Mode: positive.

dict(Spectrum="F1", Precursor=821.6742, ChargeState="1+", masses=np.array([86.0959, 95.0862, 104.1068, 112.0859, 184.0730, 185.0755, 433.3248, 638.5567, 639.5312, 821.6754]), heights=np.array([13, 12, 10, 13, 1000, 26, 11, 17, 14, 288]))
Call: Composition C45H94N2O8P+; not identified further. Likely class: Glycerophospholipids. RT = 7.0 min.
Peak assignments: 821.6754: C45H94N2O8P+ precursor; 184.0730: C5H15NO4P+

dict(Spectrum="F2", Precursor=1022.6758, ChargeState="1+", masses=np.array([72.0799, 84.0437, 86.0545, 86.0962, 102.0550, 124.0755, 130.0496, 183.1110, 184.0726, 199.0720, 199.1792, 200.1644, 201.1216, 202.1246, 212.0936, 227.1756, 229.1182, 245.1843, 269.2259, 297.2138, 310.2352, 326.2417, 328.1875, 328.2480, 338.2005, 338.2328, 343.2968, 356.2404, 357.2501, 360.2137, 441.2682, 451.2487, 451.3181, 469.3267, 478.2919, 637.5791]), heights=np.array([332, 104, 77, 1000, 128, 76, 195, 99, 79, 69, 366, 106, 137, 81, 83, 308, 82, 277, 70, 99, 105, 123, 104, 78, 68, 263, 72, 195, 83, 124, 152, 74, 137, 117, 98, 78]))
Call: Formula C52H91N7O13, ion [M+H]+. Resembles Surfactin B (CC(C)CCCCCCCCC1CC(=O)NC(CCC(=O)O)C(=O)NC(CC(C)C)C(=O)NC(CC(C)C)C(=O)NC(C(C)C)C(=O)NC(CC(=O)O)C(=O)NC(CC(C)C)C(=O)NC(CC(C)C)C(=O)O1) but not peak for peak; possibly an isomer. Chain isomers are possible. Compound class: Organic acids and derivatives > Peptidomimetics. RT = 7.3 min.
Peak assignments: 326.2417: C15H30N6O2+•; 227.1756: C12H23N2O2+; 200.1644: C11H22NO2+; 130.0496: C5H8NO3+; 102.0550: C4H8NO2+; 86.0962: C5H12N+; 84.0437: C4H6NO+; 72.0799: C4H10N+

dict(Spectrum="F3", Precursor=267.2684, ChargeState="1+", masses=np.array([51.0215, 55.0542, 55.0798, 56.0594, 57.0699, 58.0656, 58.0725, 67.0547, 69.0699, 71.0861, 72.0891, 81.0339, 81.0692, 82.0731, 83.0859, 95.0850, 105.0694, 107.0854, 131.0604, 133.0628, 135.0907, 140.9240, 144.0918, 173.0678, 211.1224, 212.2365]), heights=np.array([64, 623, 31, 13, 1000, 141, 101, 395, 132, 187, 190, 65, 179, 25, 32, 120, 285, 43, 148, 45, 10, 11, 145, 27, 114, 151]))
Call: Composition C18H35O+; not identified further. RT = 7.5 min.
Peak assignments: 107.0854: C8H11+; 95.0850: C7H11+; 81.0692: C6H9+; 71.0861: C5H11+; 69.0699: C5H9+; 67.0547: C5H7+; 57.0699: C4H9+; 55.0542: C4H7+

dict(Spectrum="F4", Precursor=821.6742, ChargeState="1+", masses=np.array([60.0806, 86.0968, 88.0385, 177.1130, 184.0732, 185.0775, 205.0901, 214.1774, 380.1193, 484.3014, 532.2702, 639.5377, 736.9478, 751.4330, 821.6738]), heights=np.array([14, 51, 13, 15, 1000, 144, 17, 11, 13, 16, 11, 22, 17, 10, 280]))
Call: Composition C45H94N2O8P+; not identified further. Likely class: Glycerophospholipids. RT = 6.5 min.
Peak assignments: 821.6738: C45H94N2O8P+ precursor; 184.0732: C5H15NO4P+; 86.0968: C5H12N+

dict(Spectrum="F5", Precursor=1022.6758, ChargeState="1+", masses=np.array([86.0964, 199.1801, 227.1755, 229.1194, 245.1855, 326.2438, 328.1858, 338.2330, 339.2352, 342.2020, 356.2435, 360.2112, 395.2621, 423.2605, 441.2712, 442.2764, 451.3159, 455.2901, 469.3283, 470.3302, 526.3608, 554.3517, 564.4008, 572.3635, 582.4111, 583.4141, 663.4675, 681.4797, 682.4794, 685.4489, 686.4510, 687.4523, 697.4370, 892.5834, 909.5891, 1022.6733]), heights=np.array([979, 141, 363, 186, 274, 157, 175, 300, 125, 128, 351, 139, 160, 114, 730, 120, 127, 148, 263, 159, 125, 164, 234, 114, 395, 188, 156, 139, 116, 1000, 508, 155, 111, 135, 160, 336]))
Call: Level 3: C52H91N7O13 | [M+H]+ | Surfactin B or isomer | O=C1NC(CC(C)C)C(=O)OC(CCCCCCCCC(C)C)CC(=O)NC(CCC(=O)O)C(=O)NC(CC(C)C)C(=O)NC(CC(C)C)C(=O)NC(C(C)C)C(=O)NC(CC(=O)O)C(=O)NC1CC(C)C Chain, branch and double-bond positions are not determined. Belongs to Organic acids and derivatives / Peptidomimetics. RT = 7.2 min.
Peak assignments: 1022.6733: C52H92N7O13+ precursor; 328.1858: C15H26N3O5+; 326.2438: C17H32N3O3+; 245.1855: C12H25N2O3+; 227.1755: C12H23N2O2+; 86.0964: C5H12N+

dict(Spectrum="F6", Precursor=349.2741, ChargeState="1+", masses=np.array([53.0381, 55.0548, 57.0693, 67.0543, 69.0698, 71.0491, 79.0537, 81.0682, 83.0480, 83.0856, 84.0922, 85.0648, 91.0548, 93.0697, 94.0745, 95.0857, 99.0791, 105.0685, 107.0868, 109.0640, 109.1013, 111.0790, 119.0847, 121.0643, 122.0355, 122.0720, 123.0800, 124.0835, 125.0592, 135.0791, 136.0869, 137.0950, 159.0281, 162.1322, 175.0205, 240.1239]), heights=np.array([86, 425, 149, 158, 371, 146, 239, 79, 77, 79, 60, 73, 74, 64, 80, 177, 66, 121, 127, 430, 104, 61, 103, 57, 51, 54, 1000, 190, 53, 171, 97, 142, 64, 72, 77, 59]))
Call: Ion C22H37O3+, likely [M+H]+ of C22H36O3; structure open. RT = 7.4 min.
Peak assignments: 125.0592: C7H9O2+; 123.0800: C8H11O+; 121.0643: C8H9O+; 119.0847: C9H11+; 109.1013: C8H13+; 109.0640: C7H9O+; 95.0857: C7H11+; 93.0697: C7H9+; 91.0548: C7H7+; 85.0648: C5H9O+; 83.0856: C6H11+; 79.0537: C6H7+; 71.0491: C4H7O+; 69.0698: C5H9+; 67.0543: C5H7+; 57.0693: C4H9+; 55.0548: C4H7+; 53.0381: C4H5+

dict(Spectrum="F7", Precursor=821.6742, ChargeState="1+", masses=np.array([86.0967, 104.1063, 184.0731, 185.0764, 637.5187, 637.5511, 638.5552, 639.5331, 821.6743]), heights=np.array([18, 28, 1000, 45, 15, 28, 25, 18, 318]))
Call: Composition C45H94N2O8P+; not identified further. Likely class: Glycerophospholipids. RT = 7.6 min.
Peak assignments: 821.6743: C45H94N2O8P+ precursor; 184.0731: C5H15NO4P+

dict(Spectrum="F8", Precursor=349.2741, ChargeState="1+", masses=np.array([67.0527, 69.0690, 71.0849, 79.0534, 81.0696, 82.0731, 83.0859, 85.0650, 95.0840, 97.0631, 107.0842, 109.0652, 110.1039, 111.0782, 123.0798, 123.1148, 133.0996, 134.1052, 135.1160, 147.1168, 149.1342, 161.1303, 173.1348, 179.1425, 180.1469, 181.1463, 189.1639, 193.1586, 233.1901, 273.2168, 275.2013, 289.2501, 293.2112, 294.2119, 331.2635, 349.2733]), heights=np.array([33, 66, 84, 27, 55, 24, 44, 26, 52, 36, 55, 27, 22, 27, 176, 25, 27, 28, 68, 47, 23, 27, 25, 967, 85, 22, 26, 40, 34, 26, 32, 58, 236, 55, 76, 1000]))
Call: Composition C22H37O3+; not identified further. RT = 7.3 min.
Peak assignments: 349.2733: C22H37O3+ precursor; 331.2635: C22H35O2+; 293.2112: C18H29O3+; 193.1586: C13H21O+; 179.1425: C12H19O+; 147.1168: C11H15+; 135.1160: C10H15+; 123.0798: C8H11O+; 83.0859: C6H11+; 81.0696: C6H9+; 71.0849: C5H11+; 69.0690: C5H9+

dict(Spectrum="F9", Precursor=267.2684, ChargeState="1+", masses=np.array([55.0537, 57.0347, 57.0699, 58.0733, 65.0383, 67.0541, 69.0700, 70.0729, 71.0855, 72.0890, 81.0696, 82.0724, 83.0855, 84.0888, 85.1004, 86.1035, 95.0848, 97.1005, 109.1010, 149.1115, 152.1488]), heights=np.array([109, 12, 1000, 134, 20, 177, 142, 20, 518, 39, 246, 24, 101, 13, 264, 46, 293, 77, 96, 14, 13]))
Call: Composition C18H35O+; not identified further. Likely class: Fatty Acyls. RT = 7.7 min.
Peak assignments: 109.1010: C8H13+; 97.1005: C7H13+; 95.0848: C7H11+; 85.1004: C6H13+; 83.0855: C6H11+; 81.0696: C6H9+; 71.0855: C5H11+; 69.0700: C5H9+; 67.0541: C5H7+; 57.0699: C4H9+; 55.0537: C4H7+

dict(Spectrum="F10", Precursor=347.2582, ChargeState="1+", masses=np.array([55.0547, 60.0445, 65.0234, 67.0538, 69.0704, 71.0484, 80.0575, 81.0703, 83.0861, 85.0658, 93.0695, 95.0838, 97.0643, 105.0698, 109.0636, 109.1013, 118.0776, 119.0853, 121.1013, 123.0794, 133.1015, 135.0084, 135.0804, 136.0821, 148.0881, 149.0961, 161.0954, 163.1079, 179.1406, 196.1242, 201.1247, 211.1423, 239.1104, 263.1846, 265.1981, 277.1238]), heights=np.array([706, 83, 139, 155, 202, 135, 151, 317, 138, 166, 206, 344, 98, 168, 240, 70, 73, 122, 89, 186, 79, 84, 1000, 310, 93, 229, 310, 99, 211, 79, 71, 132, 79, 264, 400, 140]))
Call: Composition C22H35O3+; not identified further. RT = 6.5 min.
Peak assignments: 161.0954: C11H13O+; 149.0961: C10H13O+; 135.0804: C9H11O+; 133.1015: C10H13+; 121.1013: C9H13+; 119.0853: C9H11+; 109.1013: C8H13+; 105.0698: C8H9+; 97.0643: C6H9O+; 93.0695: C7H9+; 83.0861: C6H11+; 81.0703: C6H9+; 71.0484: C4H7O+; 69.0704: C5H9+; 67.0538: C5H7+; 65.0234: CH5O3+; 55.0547: C4H7+

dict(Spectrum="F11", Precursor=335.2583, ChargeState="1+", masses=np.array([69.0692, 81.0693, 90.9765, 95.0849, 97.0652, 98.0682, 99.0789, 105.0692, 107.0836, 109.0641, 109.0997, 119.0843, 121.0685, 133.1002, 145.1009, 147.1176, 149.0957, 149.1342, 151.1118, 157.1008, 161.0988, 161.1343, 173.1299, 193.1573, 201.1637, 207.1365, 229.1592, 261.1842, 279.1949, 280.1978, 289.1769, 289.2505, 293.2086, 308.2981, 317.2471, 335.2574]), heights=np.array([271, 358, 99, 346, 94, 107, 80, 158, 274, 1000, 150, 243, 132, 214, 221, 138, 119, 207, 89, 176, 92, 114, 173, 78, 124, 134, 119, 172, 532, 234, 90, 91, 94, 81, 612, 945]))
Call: Composition C21H35O3+; not identified further. RT = 6.5 min.
Peak assignments: 335.2574: C21H35O3+ precursor; 317.2471: C21H33O2+; 279.1949: C17H27O3+; 261.1842: C17H25O2+; 201.1637: C15H21+; 157.1008: C12H13+; 151.1118: C10H15O+; 149.0957: C10H13O+; 147.1176: C11H15+; 145.1009: C11H13+; 133.1002: C10H13+; 109.0641: C7H9O+; 105.0692: C8H9+; 97.0652: C6H9O+; 95.0849: C7H11+; 81.0693: C6H9+; 69.0692: C5H9+

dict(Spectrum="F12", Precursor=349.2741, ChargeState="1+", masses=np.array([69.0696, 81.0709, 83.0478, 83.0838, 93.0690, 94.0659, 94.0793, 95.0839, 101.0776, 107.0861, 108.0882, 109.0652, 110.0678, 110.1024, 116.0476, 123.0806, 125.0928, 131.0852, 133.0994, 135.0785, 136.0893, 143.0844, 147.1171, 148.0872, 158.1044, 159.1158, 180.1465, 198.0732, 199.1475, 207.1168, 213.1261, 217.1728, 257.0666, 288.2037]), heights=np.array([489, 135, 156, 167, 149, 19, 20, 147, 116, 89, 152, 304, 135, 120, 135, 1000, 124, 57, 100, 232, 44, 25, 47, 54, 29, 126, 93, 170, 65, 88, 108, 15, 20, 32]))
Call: Composition C22H37O3+; not identified further. RT = 7.4 min.
Peak assignments: 159.1158: C12H15+; 147.1171: C11H15+; 131.0852: C10H11+; 123.0806: C8H11O+; 109.0652: C7H9O+; 107.0861: C8H11+; 93.0690: C7H9+; 69.0696: C5H9+
Chance of each structure for C22H36O3 [M+H]+: CCCC=Cc1oc(CCCCCCCCCCC(=O)O)c(C)c1C, p=0.05; 12,15-Epoxy-13,14-dimethyleicosa-10,12,14-trienoic acid, CCCCCc1oc(C=CCCCCCCCCC(=O)O)c(C)c1C, p=0.05; other, p=0.90

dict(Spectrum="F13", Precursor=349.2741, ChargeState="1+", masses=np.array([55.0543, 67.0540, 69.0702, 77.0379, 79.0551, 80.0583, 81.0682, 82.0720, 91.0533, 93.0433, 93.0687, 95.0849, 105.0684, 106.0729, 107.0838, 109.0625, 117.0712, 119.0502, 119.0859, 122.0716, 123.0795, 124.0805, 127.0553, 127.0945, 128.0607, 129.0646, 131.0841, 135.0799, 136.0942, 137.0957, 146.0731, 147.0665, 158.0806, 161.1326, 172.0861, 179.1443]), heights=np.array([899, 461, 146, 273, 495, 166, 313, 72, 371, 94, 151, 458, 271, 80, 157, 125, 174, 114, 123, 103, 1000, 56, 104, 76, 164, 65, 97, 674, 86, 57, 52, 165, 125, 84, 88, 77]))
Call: Ion C22H37O3+, likely [M+H]+ of C22H36O3; structure open. RT = 7.4 min.
Peak assignments: 161.1326: C12H17+; 137.0957: C9H13O+; 135.0799: C9H11O+; 123.0795: C8H11O+; 122.0716: C8H10O+•; 119.0859: C9H11+; 95.0849: C7H11+; 91.0533: C7H7+; 79.0551: C6H7+; 77.0379: C6H5+; 69.0702: C5H9+; 67.0540: C5H7+; 55.0543: C4H7+

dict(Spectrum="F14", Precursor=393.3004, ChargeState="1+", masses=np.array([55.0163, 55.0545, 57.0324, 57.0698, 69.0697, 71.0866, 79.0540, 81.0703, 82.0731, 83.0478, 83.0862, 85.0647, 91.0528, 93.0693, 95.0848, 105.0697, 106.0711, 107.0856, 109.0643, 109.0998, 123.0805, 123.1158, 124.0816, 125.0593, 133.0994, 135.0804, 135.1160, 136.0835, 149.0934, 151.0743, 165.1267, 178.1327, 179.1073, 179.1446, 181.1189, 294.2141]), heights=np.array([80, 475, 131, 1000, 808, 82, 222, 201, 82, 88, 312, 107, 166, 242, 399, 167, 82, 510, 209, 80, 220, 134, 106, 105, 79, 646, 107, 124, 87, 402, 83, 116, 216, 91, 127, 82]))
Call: Composition C24H41O4+; not identified further. RT = 6.8 min.
Peak assignments: 179.1073: C11H15O2+; 165.1267: C11H17O+; 151.0743: C9H11O2+; 135.1160: C10H15+; 135.0804: C9H11O+; 125.0593: C7H9O2+; 123.1158: C9H15+; 123.0805: C8H11O+; 109.0643: C7H9O+; 107.0856: C8H11+; 105.0697: C8H9+; 95.0848: C7H11+; 93.0693: C7H9+; 85.0647: C5H9O+; 83.0862: C6H11+; 81.0703: C6H9+; 79.0540: C6H7+; 69.0697: C5H9+; 57.0698: C4H9+; 55.0545: C4H7+

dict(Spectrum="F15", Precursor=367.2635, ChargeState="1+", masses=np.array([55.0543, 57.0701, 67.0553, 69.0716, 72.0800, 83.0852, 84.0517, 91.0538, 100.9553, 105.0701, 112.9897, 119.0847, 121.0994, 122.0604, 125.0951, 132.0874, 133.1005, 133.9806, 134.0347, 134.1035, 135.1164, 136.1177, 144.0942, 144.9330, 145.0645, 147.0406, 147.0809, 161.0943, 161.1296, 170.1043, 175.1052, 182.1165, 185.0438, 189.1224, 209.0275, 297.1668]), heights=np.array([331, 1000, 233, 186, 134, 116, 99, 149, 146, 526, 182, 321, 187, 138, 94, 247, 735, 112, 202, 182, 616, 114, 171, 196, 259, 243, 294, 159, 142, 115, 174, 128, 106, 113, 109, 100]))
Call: Composition C25H35O2+; not identified further. RT = 6.5 min.
Peak assignments: 147.0809: C10H11O+; 145.0645: C10H9O+; 144.0942: C11H12+•; 135.1164: C10H15+; 133.1005: C10H13+; 125.0951: C8H13O+; 119.0847: C9H11+; 105.0701: C8H9+; 91.0538: C7H7+; 83.0852: C6H11+; 57.0701: C4H9+; 55.0543: C4H7+

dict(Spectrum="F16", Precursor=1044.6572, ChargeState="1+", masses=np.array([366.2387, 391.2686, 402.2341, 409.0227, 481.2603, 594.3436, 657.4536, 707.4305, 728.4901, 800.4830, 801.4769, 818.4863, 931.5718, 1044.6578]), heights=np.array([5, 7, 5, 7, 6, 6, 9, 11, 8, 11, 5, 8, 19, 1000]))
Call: Ion formula probably C52H91N7NaO13+. RT = 7.3 min.
Chance of each structure for C52H91N7O13 [M+Na]+: CCC(C)CCCCCCCC1CC(=O)NC(CCC(=O)O)C(=O)NC(CC(C)C)C(=O)NC(CC(C)C)C(=O)NC(C(C)C)C(=O)NC(CC(=O)O)C(=O)NC(CC(C)C)C(=O)NC(CC(C)C)C(=O)O1, p=0.06; CCC(C)C1NC(=O)C(CC(C)C)NC(=O)C(CC(=O)O)NC(=O)C(C(C)C)NC(=O)C(CC(C)C)NC(=O)C(CC(C)C)NC(=O)C(CCC(=O)O)NC(=O)CC(CCCCCCCCC(C)C)OC1=O, p=0.06; Surfactin B, CC(C)CCCCCCCCC1CC(=O)NC(CCC(=O)O)C(=O)NC(CC(C)C)C(=O)NC(CC(C)C)C(=O)NC(C(C)C)C(=O)NC(CC(=O)O)C(=O)NC(CC(C)C)C(=O)NC(CC(C)C)C(=O)O1, p=0.04; other, p=0.84

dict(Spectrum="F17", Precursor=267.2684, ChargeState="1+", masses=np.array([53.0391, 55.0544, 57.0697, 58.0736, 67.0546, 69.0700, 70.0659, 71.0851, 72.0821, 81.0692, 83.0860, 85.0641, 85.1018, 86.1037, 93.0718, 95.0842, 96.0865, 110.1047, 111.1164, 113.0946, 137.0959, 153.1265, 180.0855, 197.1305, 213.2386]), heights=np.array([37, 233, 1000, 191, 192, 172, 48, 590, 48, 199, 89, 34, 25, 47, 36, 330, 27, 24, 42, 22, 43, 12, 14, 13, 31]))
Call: Composition C18H35O+; not identified further. Likely class: Fatty Acyls. RT = 7.5 min.
Peak assignments: 111.1164: C8H15+; 83.0860: C6H11+; 81.0692: C6H9+; 71.0851: C5H11+; 69.0700: C5H9+; 67.0546: C5H7+; 57.0697: C4H9+; 55.0544: C4H7+

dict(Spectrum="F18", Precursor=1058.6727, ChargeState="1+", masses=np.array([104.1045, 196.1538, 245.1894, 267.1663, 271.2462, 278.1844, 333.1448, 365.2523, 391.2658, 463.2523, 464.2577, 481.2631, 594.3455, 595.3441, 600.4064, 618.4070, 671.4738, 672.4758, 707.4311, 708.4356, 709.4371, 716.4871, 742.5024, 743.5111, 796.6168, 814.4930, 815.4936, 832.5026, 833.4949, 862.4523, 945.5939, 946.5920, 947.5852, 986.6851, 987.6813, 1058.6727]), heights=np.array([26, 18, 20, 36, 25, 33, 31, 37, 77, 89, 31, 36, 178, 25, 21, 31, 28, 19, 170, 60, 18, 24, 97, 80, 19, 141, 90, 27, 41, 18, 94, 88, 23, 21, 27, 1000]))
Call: Ion C53H93N7NaO13+, likely [M+Na]+ of C53H93N7O13; structure open. Likely class: Peptidomimetics. RT = 7.7 min.
Peak assignments: 1058.6727: C53H93N7NaO13+ precursor; 862.4523: C39H65N7NaO13+; 278.1844: C13H25N3NaO2+; 245.1894: C17H25O+; 196.1538: C7H19N5Na+

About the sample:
Source: Tunicata
Instrument: 6545 Q-TOF LC/MS
Study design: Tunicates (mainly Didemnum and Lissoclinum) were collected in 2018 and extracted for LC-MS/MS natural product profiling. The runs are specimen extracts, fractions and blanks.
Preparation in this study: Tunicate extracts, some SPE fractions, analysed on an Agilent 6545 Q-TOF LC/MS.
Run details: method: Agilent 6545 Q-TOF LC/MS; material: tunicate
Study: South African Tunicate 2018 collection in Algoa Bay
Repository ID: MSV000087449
